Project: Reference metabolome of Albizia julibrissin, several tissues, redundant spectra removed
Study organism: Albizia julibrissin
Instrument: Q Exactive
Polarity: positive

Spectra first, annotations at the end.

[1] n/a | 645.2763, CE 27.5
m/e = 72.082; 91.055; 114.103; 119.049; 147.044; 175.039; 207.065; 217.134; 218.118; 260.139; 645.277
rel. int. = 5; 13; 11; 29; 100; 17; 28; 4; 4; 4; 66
ion = C4H10N+; C7H7+; C5H12N3+; C8H7O+; C9H7O2+; C10H7O3+; C11H11O4+; -; -; -; precursor
[2] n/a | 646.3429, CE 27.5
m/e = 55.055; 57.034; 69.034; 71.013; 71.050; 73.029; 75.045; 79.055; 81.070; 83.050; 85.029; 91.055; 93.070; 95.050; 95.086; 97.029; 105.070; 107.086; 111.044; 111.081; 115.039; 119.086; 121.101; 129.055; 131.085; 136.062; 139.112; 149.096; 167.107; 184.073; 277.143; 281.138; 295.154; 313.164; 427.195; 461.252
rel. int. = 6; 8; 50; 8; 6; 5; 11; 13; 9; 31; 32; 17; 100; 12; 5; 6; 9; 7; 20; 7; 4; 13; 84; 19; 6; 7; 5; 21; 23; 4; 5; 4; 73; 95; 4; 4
ion = C4H7+; C3H5O+; C4H5O+; C3H3O2+; C4H7O+; C3H5O2+; C3H7O2+; C6H7+; C6H9+; C5H7O+; C4H5O2+; C7H7+; C7H9+; C6H7O+; C7H11+; C5H5O2+; C8H9+; C8H11+; C6H7O2+; C7H11O+; -; C9H11+; C9H13+; C6H9O3+; C10H11+; -; C9H15O+; C10H13O+; C10H15O2+; -; C16H21O4+; -; C16H23O5+; C16H25O6+; C21H31O9+; -
[3] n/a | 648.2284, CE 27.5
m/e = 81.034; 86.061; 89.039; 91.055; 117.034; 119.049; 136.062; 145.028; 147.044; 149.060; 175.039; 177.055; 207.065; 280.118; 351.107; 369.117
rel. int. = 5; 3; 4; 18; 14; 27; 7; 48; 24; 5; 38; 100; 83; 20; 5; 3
ion = C5H5O+; -; -; C7H7+; C8H5O+; C8H7O+; -; C9H5O2+; C9H7O2+; C9H9O2+; C10H7O3+; C10H9O3+; C11H11O4+; C14H18NO5+; C17H19O8+; -
[4] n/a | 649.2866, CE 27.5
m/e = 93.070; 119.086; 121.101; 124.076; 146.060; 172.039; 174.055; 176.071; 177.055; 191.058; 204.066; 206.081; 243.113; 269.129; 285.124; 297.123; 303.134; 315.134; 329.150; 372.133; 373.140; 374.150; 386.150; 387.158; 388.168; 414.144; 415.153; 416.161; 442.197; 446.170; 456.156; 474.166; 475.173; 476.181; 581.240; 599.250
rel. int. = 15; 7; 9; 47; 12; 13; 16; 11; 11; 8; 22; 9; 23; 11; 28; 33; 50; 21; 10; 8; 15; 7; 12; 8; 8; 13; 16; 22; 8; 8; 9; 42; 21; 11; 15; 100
ion = C7H9+; C9H11+; C9H13+; C7H10NO+; C9H8NO+; C10H6NO2+; C10H8NO2+; C10H10NO2+; C10H9O3+; -; C11H10NO3+; C11H12NO3+; C14H15N2O2+; C16H17N2O2+; C16H17N2O3+; C17H17N2O3+; C16H19N2O4+; C17H19N2O4+; C18H21N2O4+; -; C19H21N2O6+; C22H20N3O3+; C23H20N3O3+; -; -; C24H20N3O4+; C26H23O5+; C24H22N3O4+; C23H28N3O6+; -; C26H22N3O5+; C26H24N3O6+; C23H27N2O9+; C26H26N3O6+; C33H33N4O6+; C33H35N4O7+
[5] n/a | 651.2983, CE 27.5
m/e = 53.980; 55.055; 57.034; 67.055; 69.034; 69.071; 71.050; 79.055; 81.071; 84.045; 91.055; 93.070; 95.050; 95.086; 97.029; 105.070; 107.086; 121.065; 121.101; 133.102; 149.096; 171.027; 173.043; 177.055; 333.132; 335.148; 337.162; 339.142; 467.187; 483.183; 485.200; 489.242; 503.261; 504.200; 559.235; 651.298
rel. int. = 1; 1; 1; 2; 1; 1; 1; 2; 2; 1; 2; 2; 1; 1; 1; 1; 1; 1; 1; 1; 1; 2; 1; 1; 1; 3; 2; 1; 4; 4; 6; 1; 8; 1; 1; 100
ion = -; C4H7+; C3H5O+; C5H7+; C4H5O+; C5H9+; C4H7O+; C6H7+; C6H9+; -; C7H7+; C7H9+; C6H7O+; C7H11+; C5H5O2+; C8H9+; C8H11+; C8H9O+; C9H13+; C10H13+; C10H13O+; C5H8NaO5+; C5H10NaO5+; C10H9O3+; -; C18H23O6+; C16H26NaO6+; C15H24NaO7+; -; C21H32NaO11+; C21H34NaO11+; -; C26H40NaO8+; -; C24H40NaO13+; precursor
[6] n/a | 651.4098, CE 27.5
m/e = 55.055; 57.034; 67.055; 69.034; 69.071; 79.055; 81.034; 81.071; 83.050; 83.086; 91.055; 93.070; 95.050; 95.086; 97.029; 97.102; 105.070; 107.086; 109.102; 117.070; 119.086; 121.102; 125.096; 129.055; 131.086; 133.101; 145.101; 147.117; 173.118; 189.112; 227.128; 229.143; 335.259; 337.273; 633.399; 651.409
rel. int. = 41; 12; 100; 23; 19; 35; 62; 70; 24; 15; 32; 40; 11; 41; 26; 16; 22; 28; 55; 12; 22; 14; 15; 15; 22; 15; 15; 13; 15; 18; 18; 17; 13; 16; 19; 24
ion = C4H7+; C3H5O+; C5H7+; C4H5O+; C5H9+; C6H7+; C5H5O+; C6H9+; C5H7O+; C6H11+; C7H7+; C7H9+; C6H7O+; C7H11+; C5H5O2+; C7H13+; C8H9+; C8H11+; C8H13+; C9H9+; C9H11+; C9H13+; C8H13O+; C6H9O3+; C10H11+; C10H13+; C11H13+; C11H15+; C9H17O3+; C9H17O4+; C12H19O4+; C12H21O4+; C21H35O3+; C21H37O3+; C36H57O9+; precursor
[7] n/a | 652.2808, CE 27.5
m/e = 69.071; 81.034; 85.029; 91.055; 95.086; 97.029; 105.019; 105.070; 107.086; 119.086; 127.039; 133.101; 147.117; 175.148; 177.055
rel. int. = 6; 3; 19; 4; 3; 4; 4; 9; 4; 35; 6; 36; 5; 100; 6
ion = C5H9+; -; C4H5O2+; C7H7+; -; -; C3H5O4+; C8H9+; C8H11+; C9H11+; C6H7O3+; C10H13+; C11H15+; C13H19+; C10H9O3+
[8] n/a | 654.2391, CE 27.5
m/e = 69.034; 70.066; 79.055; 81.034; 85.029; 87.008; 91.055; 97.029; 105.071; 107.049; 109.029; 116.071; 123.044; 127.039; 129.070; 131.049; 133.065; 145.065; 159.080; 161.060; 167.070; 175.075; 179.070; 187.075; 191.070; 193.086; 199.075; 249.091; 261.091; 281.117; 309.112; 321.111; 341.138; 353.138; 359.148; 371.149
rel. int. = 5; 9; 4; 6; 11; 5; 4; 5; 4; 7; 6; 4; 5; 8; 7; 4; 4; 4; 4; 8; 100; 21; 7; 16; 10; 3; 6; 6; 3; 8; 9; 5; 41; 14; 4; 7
ion = C4H5O+; -; -; C5H5O+; C4H5O2+; C3H3O3+; C7H7+; C5H5O2+; C8H9+; C7H7O+; C6H5O2+; -; C7H7O2+; C6H7O3+; C10H9+; -; -; -; C11H11O+; C10H9O2+; C9H11O3+; C11H11O2+; C10H11O3+; C12H11O2+; C11H11O3+; -; C13H11O2+; C17H13O2+; -; C18H17O3+; C19H17O4+; -; C20H21O5+; C21H21O5+; C20H23O6+; C21H23O6+
[9] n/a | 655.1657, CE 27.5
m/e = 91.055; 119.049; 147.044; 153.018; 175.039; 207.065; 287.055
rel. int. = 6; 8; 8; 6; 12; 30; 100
ion = C7H7+; C8H7O+; C9H7O2+; C7H5O4+; C10H7O3+; C11H11O4+; C15H11O6+
[10] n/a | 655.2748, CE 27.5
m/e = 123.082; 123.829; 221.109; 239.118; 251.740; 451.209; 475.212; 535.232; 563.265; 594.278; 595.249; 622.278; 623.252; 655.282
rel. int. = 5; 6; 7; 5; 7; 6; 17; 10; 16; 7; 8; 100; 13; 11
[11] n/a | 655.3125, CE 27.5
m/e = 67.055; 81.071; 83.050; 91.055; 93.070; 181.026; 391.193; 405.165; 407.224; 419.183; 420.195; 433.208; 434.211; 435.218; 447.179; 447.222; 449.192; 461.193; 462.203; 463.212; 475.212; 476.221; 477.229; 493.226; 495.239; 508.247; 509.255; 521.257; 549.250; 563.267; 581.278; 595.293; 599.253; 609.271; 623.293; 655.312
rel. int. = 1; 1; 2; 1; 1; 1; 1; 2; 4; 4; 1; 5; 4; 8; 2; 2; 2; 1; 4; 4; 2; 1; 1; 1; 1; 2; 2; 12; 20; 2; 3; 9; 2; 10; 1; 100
ion = C5H7+; C6H9+; C5H7O+; C7H7+; C7H9+; -; C26H23N4+; -; C27H27N4+; C24H25N3O4+•; -; C21H29N4O6+; C30H28NO2+; -; -; -; -; -; C26H28N3O5+; -; -; C32H30NO3+; -; -; -; -; C31H33N4O3+; C34H35NO4+•; C33H33N4O4+; -; -; C35H39N4O5+; -; C35H37N4O6+; -; precursor
[12] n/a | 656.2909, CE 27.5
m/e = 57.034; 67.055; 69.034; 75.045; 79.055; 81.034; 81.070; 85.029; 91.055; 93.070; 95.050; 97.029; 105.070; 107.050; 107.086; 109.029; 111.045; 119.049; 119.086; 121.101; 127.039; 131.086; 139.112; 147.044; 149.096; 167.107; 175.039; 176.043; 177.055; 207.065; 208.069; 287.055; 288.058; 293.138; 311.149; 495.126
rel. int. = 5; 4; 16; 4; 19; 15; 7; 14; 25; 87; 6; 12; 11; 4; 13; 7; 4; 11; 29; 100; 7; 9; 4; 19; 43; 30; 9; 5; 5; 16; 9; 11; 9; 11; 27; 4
ion = C3H5O+; -; C4H5O+; -; C6H7+; C5H5O+; C6H9+; C4H5O2+; C7H7+; C7H9+; C6H7O+; C5H5O2+; C8H9+; C7H7O+; C8H11+; C6H5O2+; C6H7O2+; C8H7O+; C9H11+; C9H13+; C6H7O3+; C10H11+; C9H15O+; C9H7O2+; C10H13O+; C10H15O2+; C10H7O3+; -; C10H9O3+; C11H11O4+; -; C15H11O6+; -; C16H21O5+; C16H23O6+; -

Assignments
1 (645.2763): The ion is C31H41N4O11+. Class: Cinnamic acids and derivatives.
2 (646.3429): Ion C31H52NO13+, likely [M+NH4]+ of C31H48O13; structure open.
3 (648.2284): Ion C31H38NO14+, likely [M+H]+ of C31H37NO14; structure open.
Ranked candidates for C31H37NO14 [M+H]+: 10% COc1cc(C=CC(=O)NCCCC(=O)O)ccc1OC1OC(COC(=O)C=Cc2cc(OC)c(O)c(OC)c2)C(O)C(O)C1O (in silico) | 90% not listed
4 (649.2866): Ion C34H41N4O9+, likely [M+H]+ of C34H40N4O9; structure open. Class: Tetrapyrroles and derivatives.
5 (651.2983): Ion C31H48NaO13+, likely [M+Na]+ of C31H48O13; structure open.
6 (651.4098): The ion is C36H59O10+.
7 (652.2808): Ion C28H46NO16+, likely [M+NH4]+ of C28H42O16; structure open.
8 (654.2391): Ion C30H40NO15+, likely [M+NH4]+ of C30H36O15; structure open.
9 (655.1657): The ion is C32H31O15+. Class: Flavonoids.
10 (655.2748): Not annotated.
11 (655.3125): Ion C37H43N4O7+, likely [M+H]+ of C37H42N4O7; structure open. Class: Tetrapyrroles and derivatives.
12 (656.2909): Ion C31H46NO14+, likely [M+NH4]+ of C31H42O14; structure open.
